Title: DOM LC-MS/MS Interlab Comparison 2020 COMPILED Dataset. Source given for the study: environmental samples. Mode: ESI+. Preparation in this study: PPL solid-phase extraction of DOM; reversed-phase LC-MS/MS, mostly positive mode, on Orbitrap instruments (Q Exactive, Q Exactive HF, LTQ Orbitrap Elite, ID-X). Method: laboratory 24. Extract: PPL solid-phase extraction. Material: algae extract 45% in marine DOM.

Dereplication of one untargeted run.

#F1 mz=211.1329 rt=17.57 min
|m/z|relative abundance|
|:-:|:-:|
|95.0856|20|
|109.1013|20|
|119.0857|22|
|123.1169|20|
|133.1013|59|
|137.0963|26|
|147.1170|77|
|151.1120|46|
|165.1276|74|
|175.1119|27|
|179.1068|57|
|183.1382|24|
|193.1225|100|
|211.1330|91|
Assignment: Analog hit: Methyl jasmonate | CCC=CCC1C(=O)CCC1CC(=O)OC | [M+H]+ | delta -14.0157 | -CH2. 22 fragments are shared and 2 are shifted. Ion C12H19O3+, neutral C12H18O3. Treat the relationship as a lead only.
Assigned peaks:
95.0856 C7H11+ loss of C5H8O3
109.1013 C8H13+ loss of C4H6O3
119.0857 C9H11+ loss of C3H8O3
123.1169 C9H15+ loss of C3H4O3
133.1013 C10H13+ loss of C2H6O3
137.0963 C9H13O+ loss of C3H6O2
147.1170 C11H15+ loss of CH2O2 + H2O
151.1120 C10H15O+ loss of C2H4O2
165.1276 C11H17O+ loss of CH2O2
175.1119 C12H15O+ loss of 2 H2O
179.1068 C11H15O2+ loss of CH4O
193.1225 C12H17O2+ loss of H2O
211.1330 C12H19O3+ (precursor)

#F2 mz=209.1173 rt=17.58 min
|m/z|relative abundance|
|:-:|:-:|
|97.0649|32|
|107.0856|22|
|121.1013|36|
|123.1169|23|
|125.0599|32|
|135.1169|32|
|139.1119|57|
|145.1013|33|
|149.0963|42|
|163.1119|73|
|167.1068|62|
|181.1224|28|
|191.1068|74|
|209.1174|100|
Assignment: Ion formula C12H17O3+; adduct and structure open.
Assigned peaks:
97.0649 C6H9O+ loss of C6H8O2
107.0856 C8H11+ loss of C4H6O3
121.1013 C9H13+ loss of C3H4O3
123.1169 C9H15+ loss of C3H2O3
125.0599 C7H9O2+ loss of C5H8O
135.1169 C10H15+ loss of C2H2O3
139.1119 C9H15O+ loss of C3H2O2
145.1013 C11H13+ loss of CH2O2 + H2O
149.0963 C10H13O+ loss of C2H4O2
163.1119 C11H15O+ loss of CH2O2
167.1068 C10H15O2+ loss of C2H2O
181.1224 C11H17O2+ loss of CO
191.1068 C12H15O2+ loss of H2O
209.1174 C12H17O3+ (precursor)

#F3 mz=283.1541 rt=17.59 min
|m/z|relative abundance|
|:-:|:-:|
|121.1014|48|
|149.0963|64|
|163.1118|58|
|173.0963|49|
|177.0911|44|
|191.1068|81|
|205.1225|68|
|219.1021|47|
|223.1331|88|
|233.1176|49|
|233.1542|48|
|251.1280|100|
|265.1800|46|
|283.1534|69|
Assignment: Ion C15H23O5+, likely [M+H]+ of C15H22O5; structure open.
Assigned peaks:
121.1014 C9H13+ loss of C6H10O5
149.0963 C10H13O+ loss of C5H10O4
163.1118 C11H15O+ loss of C4H8O4
173.0963 C12H13O+ loss of C3H10O4
177.0911 C11H13O2+ loss of C4H10O3
191.1068 C12H15O2+ loss of C3H8O3
205.1225 C13H17O2+ loss of C2H6O3
219.1021 C13H15O3+ loss of C2H8O2
223.1331 C13H19O3+ loss of C2H4O2
233.1176 C14H17O3+ loss of CH6O2
251.1280 C14H19O4+ loss of CH4O
283.1534 C15H23O5+ (precursor)

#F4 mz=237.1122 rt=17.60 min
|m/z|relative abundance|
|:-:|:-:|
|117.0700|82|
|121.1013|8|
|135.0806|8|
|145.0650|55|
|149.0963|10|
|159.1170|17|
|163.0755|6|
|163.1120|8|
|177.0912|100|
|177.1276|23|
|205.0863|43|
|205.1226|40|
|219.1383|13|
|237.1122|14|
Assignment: Ion formula C13H17O4+; adduct and structure open.
Assigned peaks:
117.0700 C9H9+ loss of C4H8O4
121.1013 C9H13+ loss of C4H4O4
135.0806 C9H11O+ loss of C4H6O3
145.0650 C10H9O+ loss of C3H8O3
149.0963 C10H13O+ loss of C3H4O3
159.1170 C12H15+ loss of CH2O4
163.0755 C10H11O2+ loss of C3H6O2
163.1120 C11H15O+ loss of C2H2O3
177.0912 C11H13O2+ loss of C2H4O2
205.0863 C12H13O3+ loss of CH4O
237.1122 C13H17O4+ (precursor)

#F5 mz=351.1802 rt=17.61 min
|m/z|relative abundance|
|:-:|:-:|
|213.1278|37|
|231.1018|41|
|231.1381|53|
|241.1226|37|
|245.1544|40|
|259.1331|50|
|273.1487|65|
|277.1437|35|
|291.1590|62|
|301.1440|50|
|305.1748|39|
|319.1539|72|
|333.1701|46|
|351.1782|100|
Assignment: Not annotated.

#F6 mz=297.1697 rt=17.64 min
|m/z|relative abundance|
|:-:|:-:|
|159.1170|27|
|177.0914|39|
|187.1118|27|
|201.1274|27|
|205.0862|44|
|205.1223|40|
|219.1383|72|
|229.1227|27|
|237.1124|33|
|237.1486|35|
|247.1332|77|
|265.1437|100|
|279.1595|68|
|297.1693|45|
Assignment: Ion C16H25O5+, likely [M+H]+ of C16H24O5; structure open.
Assigned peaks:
159.1170 C12H15+ loss of C4H10O5
177.0914 C11H13O2+ loss of C5H12O3
187.1118 C13H15O+ loss of C3H10O4
201.1274 C14H17O+ loss of C2H8O4
205.1223 C13H17O2+ loss of C3H8O3
219.1383 C14H19O2+ loss of C2H6O3
229.1227 C15H17O2+ loss of CH8O3
237.1124 C13H17O4+ loss of C3H8O
237.1486 C14H21O3+ loss of C2H4O2
247.1332 C15H19O3+ loss of CH6O2
265.1437 C15H21O4+ loss of CH4O
279.1595 C16H23O4+ loss of H2O
297.1693 C16H25O5+ (precursor)

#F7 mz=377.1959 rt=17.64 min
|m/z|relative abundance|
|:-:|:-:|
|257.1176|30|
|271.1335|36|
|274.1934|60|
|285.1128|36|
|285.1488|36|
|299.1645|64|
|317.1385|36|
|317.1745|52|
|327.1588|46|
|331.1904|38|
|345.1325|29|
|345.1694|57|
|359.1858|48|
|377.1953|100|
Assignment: Ion C21H29O6+, likely [M+H]+ of C21H28O6; structure open.
Assigned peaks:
257.1176 C16H17O3+ loss of C5H12O3
271.1335 C17H19O3+ loss of C4H10O3
274.1934 C18H26O2+•
285.1488 C18H21O3+ loss of C3H8O3
299.1645 C19H23O3+ loss of C2H6O3
317.1385 C18H21O5+ loss of C3H8O
317.1745 C19H25O4+ loss of C2H4O2
327.1588 C20H23O4+ loss of CH6O2
331.1904 C20H27O4+ loss of CH2O2
345.1694 C20H25O5+ loss of CH4O
359.1858 C21H27O5+ loss of H2O
377.1953 C21H29O6+ (precursor)

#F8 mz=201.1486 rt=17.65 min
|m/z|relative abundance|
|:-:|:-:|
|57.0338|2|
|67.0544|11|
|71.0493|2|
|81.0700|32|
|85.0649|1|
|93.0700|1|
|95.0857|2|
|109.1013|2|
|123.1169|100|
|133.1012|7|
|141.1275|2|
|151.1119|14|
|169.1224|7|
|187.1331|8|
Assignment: Ion C11H21O3+, likely [M+H]+ of C11H20O3; structure open.
Assigned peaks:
67.0544 C5H7+ loss of C6H14O3
81.0700 C6H9+ loss of C5H12O3
123.1169 C9H15+ loss of C2H6O3
133.1012 C10H13+ loss of CH8O3
151.1119 C10H15O+ loss of CH6O2
169.1224 C10H17O2+ loss of CH4O
187.1331 C10H19O3+ loss of CH2

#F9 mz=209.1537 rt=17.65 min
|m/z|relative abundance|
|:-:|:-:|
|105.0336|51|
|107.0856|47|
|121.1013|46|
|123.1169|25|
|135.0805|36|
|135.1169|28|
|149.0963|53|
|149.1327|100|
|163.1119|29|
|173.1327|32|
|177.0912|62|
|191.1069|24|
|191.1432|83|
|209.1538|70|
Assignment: Ion formula C13H21O2+; adduct and structure open.
Possible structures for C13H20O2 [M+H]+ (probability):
CC(=O)C=CC12OC1(C)CCCC2(C)C, p=0.11
3,3,5-trimethyl-4-[(E)-3-oxobut-1-enyl]cyclohexan-1-one, CC(=O)C=CC1C(C)CC(=O)CC1(C)C, p=0.03
none of these, p=0.86
Assigned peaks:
105.0336 C7H5O+ loss of C6H16O
107.0856 C8H11+ loss of C5H10O2
121.1013 C9H13+ loss of C4H8O2
123.1169 C9H15+ loss of C4H6O2
135.0805 C9H11O+ loss of C4H10O
135.1169 C10H15+ loss of C3H6O2
149.0963 C10H13O+ loss of C3H8O
149.1327 C11H17+ loss of C2H4O2
163.1119 C11H15O+ loss of C2H6O
173.1327 C13H17+ loss of 2 H2O
191.1432 C13H19O+ loss of H2O
209.1538 C13H21O2+ (precursor)

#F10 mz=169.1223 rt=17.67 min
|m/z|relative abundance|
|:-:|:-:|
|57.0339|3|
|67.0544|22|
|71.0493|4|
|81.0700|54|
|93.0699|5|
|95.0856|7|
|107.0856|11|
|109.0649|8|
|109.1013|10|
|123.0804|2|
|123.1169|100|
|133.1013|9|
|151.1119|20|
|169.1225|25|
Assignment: Ion C10H17O2+, likely [M+H]+ of C10H16O2; structure open.
Possible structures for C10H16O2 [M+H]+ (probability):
Chrysanthemic acid, CC(C)=CC1C(C(=O)O)C1(C)C, p=0.10
CC1COC(=O)C2C(C)CCC12, p=0.07
none of these, p=0.83
Assigned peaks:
67.0544 C5H7+ loss of C5H10O2
71.0493 C4H7O+ loss of C6H10O
81.0700 C6H9+ loss of C4H8O2
93.0699 C7H9+ loss of C3H8O2
95.0856 C7H11+ loss of C3H6O2
107.0856 C8H11+ loss of C2H6O2
109.0649 C7H9O+ loss of C3H8O
109.1013 C8H13+ loss of C2H4O2
123.1169 C9H15+ loss of CH2O2
133.1013 C10H13+ loss of 2 H2O
151.1119 C10H15O+ loss of H2O
169.1225 C10H17O2+ (precursor)

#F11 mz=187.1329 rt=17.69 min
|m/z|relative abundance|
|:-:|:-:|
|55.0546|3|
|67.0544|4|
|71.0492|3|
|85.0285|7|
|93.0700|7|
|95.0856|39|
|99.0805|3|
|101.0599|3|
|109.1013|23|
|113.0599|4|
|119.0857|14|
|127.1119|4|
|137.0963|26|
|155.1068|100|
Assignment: Ion formula C10H19O3+; adduct and structure open.
Assigned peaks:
85.0285 C4H5O2+ loss of C6H14O
93.0700 C7H9+ loss of C3H10O3
95.0856 C7H11+ loss of C3H8O3
109.1013 C8H13+ loss of C2H6O3
113.0599 C6H9O2+ loss of C4H10O
119.0857 C9H11+ loss of CH8O3
137.0963 C9H13O+ loss of CH6O2
155.1068 C9H15O2+ loss of CH4O

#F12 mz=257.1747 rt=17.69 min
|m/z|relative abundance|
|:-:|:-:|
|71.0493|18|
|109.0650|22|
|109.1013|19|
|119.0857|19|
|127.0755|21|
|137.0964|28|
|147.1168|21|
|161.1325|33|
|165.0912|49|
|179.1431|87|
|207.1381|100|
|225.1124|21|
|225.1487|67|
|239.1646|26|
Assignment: Ion formula C14H25O4+; adduct and structure open.
Assigned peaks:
71.0493 C4H7O+ loss of C10H18O3
109.0650 C7H9O+ loss of C7H16O3
109.1013 C8H13+ loss of C6H12O4
119.0857 C9H11+ loss of C5H14O4
127.0755 C7H11O2+ loss of C7H14O2
137.0964 C9H13O+ loss of C5H12O3
147.1168 C11H15+ loss of C3H10O4
161.1325 C12H17+ loss of C2H8O4
179.1431 C12H19O+ loss of C2H6O3
207.1381 C13H19O2+ loss of CH6O2
225.1487 C13H21O3+ loss of CH4O
239.1646 C14H23O3+ loss of H2O

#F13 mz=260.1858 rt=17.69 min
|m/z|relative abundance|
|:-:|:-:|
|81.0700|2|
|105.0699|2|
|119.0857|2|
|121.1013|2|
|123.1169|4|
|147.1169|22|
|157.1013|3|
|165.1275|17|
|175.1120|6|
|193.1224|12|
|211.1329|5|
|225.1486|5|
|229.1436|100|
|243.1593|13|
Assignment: Ion formula C13H26NO4+; adduct and structure open.
Assigned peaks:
147.1169 C11H15+ loss of C2H11NO4
165.1275 C11H17O+ loss of C2H9NO3
175.1120 C12H15O+ loss of CH11NO3
193.1224 C12H17O2+ loss of CH9NO2
211.1329 C12H19O3+ loss of CH7NO
225.1486 C13H21O3+ loss of H2O + NH3
229.1436 C12H21O4+ loss of CH5N
243.1593 C13H23O4+ loss of NH3

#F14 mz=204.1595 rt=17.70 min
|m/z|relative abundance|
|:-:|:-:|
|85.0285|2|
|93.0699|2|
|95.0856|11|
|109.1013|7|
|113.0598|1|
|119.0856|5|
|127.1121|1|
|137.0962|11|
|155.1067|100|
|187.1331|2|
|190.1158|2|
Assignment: Ion formula C10H22NO3+; adduct and structure open.
Assigned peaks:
95.0856 C7H11+ loss of C3H11NO3
109.1013 C8H13+ loss of C2H9NO3
119.0856 C9H11+ loss of CH11NO3
137.0962 C9H13O+ loss of CH9NO2
155.1067 C9H15O2+ loss of CH7NO

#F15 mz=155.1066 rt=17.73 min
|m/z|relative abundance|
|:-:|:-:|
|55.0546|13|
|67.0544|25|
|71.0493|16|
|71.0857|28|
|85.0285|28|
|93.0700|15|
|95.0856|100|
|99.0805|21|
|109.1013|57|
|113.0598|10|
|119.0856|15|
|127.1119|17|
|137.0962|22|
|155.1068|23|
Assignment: Ion formula C9H15O2+; adduct and structure open.
Assigned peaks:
55.0546 C4H7+ loss of C5H8O2
67.0544 C5H7+ loss of C4H8O2
71.0493 C4H7O+ loss of C5H8O
71.0857 C5H11+ loss of C4H4O2
85.0285 C4H5O2+ loss of C5H10
93.0700 C7H9+ loss of C2H6O2
95.0856 C7H11+ loss of C2H4O2
99.0805 C6H11O+ loss of C3H4O
109.1013 C8H13+ loss of CH2O2
113.0598 C6H9O2+ loss of C3H6
119.0856 C9H11+ loss of 2 H2O
127.1119 C8H15O+ loss of CO
137.0962 C9H13O+ loss of H2O
155.1068 C9H15O2+ (precursor)

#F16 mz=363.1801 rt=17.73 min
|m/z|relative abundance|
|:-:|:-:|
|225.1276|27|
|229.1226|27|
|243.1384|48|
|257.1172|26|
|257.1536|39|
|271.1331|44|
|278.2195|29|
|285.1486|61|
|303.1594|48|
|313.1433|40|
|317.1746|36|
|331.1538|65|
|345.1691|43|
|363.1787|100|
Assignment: Ion C20H27O6+, likely [M+H]+ of C20H26O6; structure open.
Assigned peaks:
225.1276 C16H17O+ loss of C4H10O5
229.1226 C15H17O2+ loss of C5H10O4
243.1384 C16H19O2+ loss of C4H8O4
257.1172 C16H17O3+ loss of C4H10O3
257.1536 C17H21O2+ loss of C3H6O4
271.1331 C17H19O3+ loss of C3H8O3
285.1486 C18H21O3+ loss of C2H6O3
303.1594 C18H23O4+ loss of C2H4O2
313.1433 C19H21O4+ loss of CH6O2
317.1746 C19H25O4+ loss of CH2O2
331.1538 C19H23O5+ loss of CH4O
345.1691 C20H25O5+ loss of H2O
363.1787 C20H27O6+ (precursor)

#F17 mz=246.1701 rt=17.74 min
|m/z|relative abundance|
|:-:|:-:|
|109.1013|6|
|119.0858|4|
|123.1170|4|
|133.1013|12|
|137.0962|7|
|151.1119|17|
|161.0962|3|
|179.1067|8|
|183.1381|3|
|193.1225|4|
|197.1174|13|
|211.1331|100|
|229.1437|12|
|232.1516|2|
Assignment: Ion C12H24NO4+, likely [M+NH4]+ of C12H20O4; structure open.
Assigned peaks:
109.1013 C8H13+ loss of C4H11NO4
133.1013 C10H13+ loss of C2H11NO4
137.0962 C9H13O+ loss of C3H11NO3
151.1119 C10H15O+ loss of C2H9NO3
179.1067 C11H15O2+ loss of CH9NO2
193.1225 C12H17O2+ loss of 2 H2O + NH3
197.1174 C11H17O3+ loss of CH7NO
211.1331 C12H19O3+ loss of H2O + NH3
229.1437 C12H21O4+ loss of NH3

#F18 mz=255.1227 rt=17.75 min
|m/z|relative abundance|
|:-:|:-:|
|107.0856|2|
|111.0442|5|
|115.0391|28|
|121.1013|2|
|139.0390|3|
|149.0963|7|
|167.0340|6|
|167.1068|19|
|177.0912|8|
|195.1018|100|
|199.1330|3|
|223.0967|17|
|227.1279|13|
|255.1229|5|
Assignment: Ion C13H19O5+, likely [M+H]+ of C13H18O5; structure open.
Assigned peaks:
111.0442 C6H7O2+ loss of C7H12O3
115.0391 C5H7O3+ loss of C8H12O2
149.0963 C10H13O+ loss of C3H6O4
167.0340 C8H7O4+ loss of C5H12O
167.1068 C10H15O2+ loss of C3H4O3
177.0912 C11H13O2+ loss of C2H6O3
195.1018 C11H15O3+ loss of C2H4O2
223.0967 C12H15O4+ loss of CH4O
227.1279 C12H19O4+ loss of CO
255.1229 C13H19O5+ (precursor)

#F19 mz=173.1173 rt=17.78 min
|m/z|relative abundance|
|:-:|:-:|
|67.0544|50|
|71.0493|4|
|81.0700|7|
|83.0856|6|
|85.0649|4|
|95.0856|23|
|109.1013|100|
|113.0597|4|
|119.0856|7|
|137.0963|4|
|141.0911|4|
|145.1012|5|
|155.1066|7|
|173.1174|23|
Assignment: Ion formula C9H17O3+; adduct and structure open.
Assigned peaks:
67.0544 C5H7+ loss of C4H10O3
71.0493 C4H7O+ loss of C5H10O2
81.0700 C6H9+ loss of C3H8O3
83.0856 C6H11+ loss of C3H6O3
85.0649 C5H9O+ loss of C4H8O2
95.0856 C7H11+ loss of C2H6O3
109.1013 C8H13+ loss of CH2O2 + H2O
113.0597 C6H9O2+ loss of C3H8O
119.0856 C9H11+ loss of 3 H2O
137.0963 C9H13O+ loss of 2 H2O
141.0911 C8H13O2+ loss of CH4O
155.1066 C9H15O2+ loss of H2O
173.1174 C9H17O3+ (precursor)

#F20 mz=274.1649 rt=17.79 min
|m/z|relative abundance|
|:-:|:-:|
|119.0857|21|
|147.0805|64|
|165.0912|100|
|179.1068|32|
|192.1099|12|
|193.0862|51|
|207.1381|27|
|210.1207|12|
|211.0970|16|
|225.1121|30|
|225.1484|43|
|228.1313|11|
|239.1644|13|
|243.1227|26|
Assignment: Ion formula C13H24NO5+; adduct and structure open.
Assigned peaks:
119.0857 C9H11+ loss of C4H13NO5
147.0805 C10H11O+ loss of C3H13NO4
165.0912 C10H13O2+ loss of C3H11NO3
179.1068 C11H15O2+ loss of C2H9NO3
193.0862 C11H13O3+ loss of C2H11NO2
211.0970 C11H15O4+ loss of C2H9NO
225.1121 C12H17O4+ loss of CH7NO
243.1227 C12H19O5+ loss of CH5N

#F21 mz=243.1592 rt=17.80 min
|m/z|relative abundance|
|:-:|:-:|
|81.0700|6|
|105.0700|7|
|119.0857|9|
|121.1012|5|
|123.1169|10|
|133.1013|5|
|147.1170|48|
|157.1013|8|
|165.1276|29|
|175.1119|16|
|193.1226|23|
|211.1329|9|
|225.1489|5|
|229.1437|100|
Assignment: Ion formula C13H23O4+; adduct and structure open.
Assigned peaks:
81.0700 C6H9+ loss of C7H14O4
105.0700 C8H9+ loss of C5H14O4
119.0857 C9H11+ loss of C4H12O4
121.1012 C9H13+ loss of C4H10O4
123.1169 C9H15+ loss of C4H8O4
133.1013 C10H13+ loss of C3H10O4
147.1170 C11H15+ loss of C2H8O4
157.1013 C12H13+ loss of CH10O4
165.1276 C11H17O+ loss of C2H6O3
175.1119 C12H15O+ loss of CH8O3
193.1226 C12H17O2+ loss of CH6O2
211.1329 C12H19O3+ loss of CH4O
225.1489 C13H21O3+ loss of H2O
229.1437 C12H21O4+ loss of CH2

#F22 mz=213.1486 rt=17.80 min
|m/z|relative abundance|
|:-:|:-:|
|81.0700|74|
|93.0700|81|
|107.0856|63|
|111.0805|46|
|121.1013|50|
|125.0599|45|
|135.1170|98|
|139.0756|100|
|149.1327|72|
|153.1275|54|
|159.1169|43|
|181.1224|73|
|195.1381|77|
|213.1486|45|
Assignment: Ion formula C12H21O3+; adduct and structure open.
Assigned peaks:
81.0700 C6H9+ loss of C6H12O3
93.0700 C7H9+ loss of C5H12O3
107.0856 C8H11+ loss of C4H10O3
111.0805 C7H11O+ loss of C5H10O2
121.1013 C9H13+ loss of C3H8O3
125.0599 C7H9O2+ loss of C5H12O
135.1170 C10H15+ loss of C2H6O3
139.0756 C8H11O2+ loss of C4H10O
149.1327 C11H17+ loss of CH2O2 + H2O
153.1275 C10H17O+ loss of C2H4O2
159.1169 C12H15+ loss of 3 H2O
181.1224 C11H17O2+ loss of CH4O
195.1381 C12H19O2+ loss of H2O
213.1486 C12H21O3+ (precursor)

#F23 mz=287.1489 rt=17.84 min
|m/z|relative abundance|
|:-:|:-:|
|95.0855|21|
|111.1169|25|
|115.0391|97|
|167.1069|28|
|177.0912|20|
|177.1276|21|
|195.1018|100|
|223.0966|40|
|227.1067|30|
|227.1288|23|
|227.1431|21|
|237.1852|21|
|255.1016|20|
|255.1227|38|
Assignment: Ion C14H23O6+, likely [M+H]+ of C14H22O6; structure open.
Assigned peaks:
95.0855 C7H11+ loss of C7H12O6
111.1169 C8H15+ loss of C6H8O6
115.0391 C5H7O3+ loss of C9H16O3
167.1069 C10H15O2+ loss of C4H8O4
177.0912 C11H13O2+ loss of C3H10O4
177.1276 C12H17O+ loss of C2H6O5
195.1018 C11H15O3+ loss of C3H8O3
223.0966 C12H15O4+ loss of C2H8O2
227.1288 C12H19O4+ loss of C2H4O2
255.1227 C13H19O5+ loss of CH4O

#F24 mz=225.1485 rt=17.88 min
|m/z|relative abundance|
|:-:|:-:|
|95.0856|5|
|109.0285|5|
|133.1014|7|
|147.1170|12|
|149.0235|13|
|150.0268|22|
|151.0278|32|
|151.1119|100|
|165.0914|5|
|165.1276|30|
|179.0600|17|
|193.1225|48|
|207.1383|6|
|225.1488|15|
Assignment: Ion C13H21O3+, likely [M+H]+ of C13H20O3; structure open.
Assigned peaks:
95.0856 C7H11+ loss of C6H10O3
109.0285 C6H5O2+ loss of C7H16O
133.1014 C10H13+ loss of C3H8O3
147.1170 C11H15+ loss of C2H6O3
151.1119 C10H15O+ loss of C3H6O2
165.0914 C10H13O2+ loss of C3H8O
165.1276 C11H17O+ loss of C2H4O2
193.1225 C12H17O2+ loss of CH4O
207.1383 C13H19O2+ loss of H2O
225.1488 C13H21O3+ (precursor)

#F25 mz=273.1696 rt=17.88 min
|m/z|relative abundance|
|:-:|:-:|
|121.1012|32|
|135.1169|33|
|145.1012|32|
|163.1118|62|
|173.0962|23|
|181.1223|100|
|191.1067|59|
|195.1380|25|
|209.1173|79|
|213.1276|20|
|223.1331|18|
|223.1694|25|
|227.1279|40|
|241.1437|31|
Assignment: Ion C14H25O5+, likely [M+H]+ of C14H24O5; structure open.
Assigned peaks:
121.1012 C9H13+ loss of C5H12O5
135.1169 C10H15+ loss of C4H10O5
145.1012 C11H13+ loss of C3H12O5
163.1118 C11H15O+ loss of C3H10O4
173.0962 C12H13O+ loss of C2H12O4
181.1223 C11H17O2+ loss of C3H8O3
191.1067 C12H15O2+ loss of C2H10O3
195.1380 C12H19O2+ loss of C2H6O3
209.1173 C12H17O3+ loss of C2H8O2
223.1331 C13H19O3+ loss of CH6O2
227.1279 C12H19O4+ loss of C2H6O
241.1437 C13H21O4+ loss of CH4O

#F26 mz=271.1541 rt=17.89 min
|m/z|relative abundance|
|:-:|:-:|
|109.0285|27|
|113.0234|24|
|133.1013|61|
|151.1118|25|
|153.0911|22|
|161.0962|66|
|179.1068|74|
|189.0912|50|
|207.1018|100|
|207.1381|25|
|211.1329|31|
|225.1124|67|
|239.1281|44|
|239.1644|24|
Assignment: Ion formula C14H23O5+; adduct and structure open.
Assigned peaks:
109.0285 C6H5O2+ loss of C8H18O3
113.0234 C5H5O3+ loss of C9H18O2
133.1013 C10H13+ loss of C4H10O5
151.1118 C10H15O+ loss of C4H8O4
153.0911 C9H13O2+ loss of C5H10O3
161.0962 C11H13O+ loss of C3H10O4
179.1068 C11H15O2+ loss of C3H8O3
189.0912 C12H13O2+ loss of C2H10O3
207.1018 C12H15O3+ loss of C2H8O2
207.1381 C13H19O2+ loss of CH2O2 + H2O
211.1329 C12H19O3+ loss of C2H4O2
225.1124 C12H17O4+ loss of C2H6O
239.1281 C13H19O4+ loss of CH4O

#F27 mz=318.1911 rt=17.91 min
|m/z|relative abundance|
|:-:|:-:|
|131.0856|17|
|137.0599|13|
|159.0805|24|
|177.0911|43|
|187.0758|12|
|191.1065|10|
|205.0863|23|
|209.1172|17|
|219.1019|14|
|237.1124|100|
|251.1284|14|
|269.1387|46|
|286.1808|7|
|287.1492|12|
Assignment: Ion C15H28NO6+, likely [M+NH4]+ of C15H24O6; structure open. Likely class: Fatty Acyls.
Assigned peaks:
131.0856 C10H11+ loss of C5H17NO6
137.0599 C8H9O2+ loss of C7H19NO4
159.0805 C11H11O+ loss of C4H17NO5
187.0758 C12H11O2+ loss of C3H17NO4
191.1065 C12H15O2+ loss of C3H13NO4
205.0863 C12H13O3+ loss of C3H15NO3
209.1172 C12H17O3+ loss of C3H11NO3
219.1019 C13H15O3+ loss of C2H13NO3
237.1124 C13H17O4+ loss of C2H11NO2
251.1284 C14H19O4+ loss of CH9NO2
269.1387 C14H21O5+ loss of CH7NO
287.1492 C14H23O6+ loss of CH5N

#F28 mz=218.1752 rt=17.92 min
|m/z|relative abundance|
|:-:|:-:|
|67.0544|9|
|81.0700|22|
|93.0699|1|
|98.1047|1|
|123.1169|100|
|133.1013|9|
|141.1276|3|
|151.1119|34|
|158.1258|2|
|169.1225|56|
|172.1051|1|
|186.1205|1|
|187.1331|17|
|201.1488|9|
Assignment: Ion formula C11H24NO3+; adduct and structure open. Likely class: Fatty Acyls.
Assigned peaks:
67.0544 C5H7+ loss of C6H17NO3
81.0700 C6H9+ loss of C5H15NO3
123.1169 C9H15+ loss of C2H9NO3
133.1013 C10H13+ loss of CH11NO3
151.1119 C10H15O+ loss of CH9NO2
169.1225 C10H17O2+ loss of CH7NO
187.1331 C10H19O3+ loss of CH5N
201.1488 C11H21O3+ loss of NH3

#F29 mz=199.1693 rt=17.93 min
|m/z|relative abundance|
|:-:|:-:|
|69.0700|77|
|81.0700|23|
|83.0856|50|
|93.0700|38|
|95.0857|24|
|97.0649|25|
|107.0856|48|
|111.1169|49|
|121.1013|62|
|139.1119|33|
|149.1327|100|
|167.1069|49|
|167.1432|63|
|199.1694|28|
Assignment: Ion formula C12H23O2+; adduct and structure open.
Assigned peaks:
69.0700 C5H9+ loss of C7H14O2
81.0700 C6H9+ loss of C6H14O2
83.0856 C6H11+ loss of C6H12O2
93.0700 C7H9+ loss of C5H14O2
95.0857 C7H11+ loss of C5H12O2
97.0649 C6H9O+ loss of C6H14O
107.0856 C8H11+ loss of C4H12O2
111.1169 C8H15+ loss of C4H8O2
121.1013 C9H13+ loss of C3H10O2
139.1119 C9H15O+ loss of C3H8O
149.1327 C11H17+ loss of CH6O2
167.1432 C11H19O+ loss of CH4O
199.1694 C12H23O2+ (precursor)

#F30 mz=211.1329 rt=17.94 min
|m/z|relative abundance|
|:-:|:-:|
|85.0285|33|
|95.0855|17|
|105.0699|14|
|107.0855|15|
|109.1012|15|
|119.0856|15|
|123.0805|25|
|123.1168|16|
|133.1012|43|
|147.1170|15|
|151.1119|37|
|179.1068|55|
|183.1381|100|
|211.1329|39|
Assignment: Ion formula C12H19O3+; adduct and structure open.
Assigned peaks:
85.0285 C4H5O2+ loss of C8H14O
95.0855 C7H11+ loss of C5H8O3
105.0699 C8H9+ loss of C4H10O3
107.0855 C8H11+ loss of C4H8O3
109.1012 C8H13+ loss of C4H6O3
119.0856 C9H11+ loss of C3H8O3
123.0805 C8H11O+ loss of C4H8O2
123.1168 C9H15+ loss of C3H4O3
133.1012 C10H13+ loss of C2H6O3
147.1170 C11H15+ loss of CH2O2 + H2O
151.1119 C10H15O+ loss of C2H4O2
179.1068 C11H15O2+ loss of CH4O
183.1381 C11H19O2+ loss of CO
211.1329 C12H19O3+ (precursor)
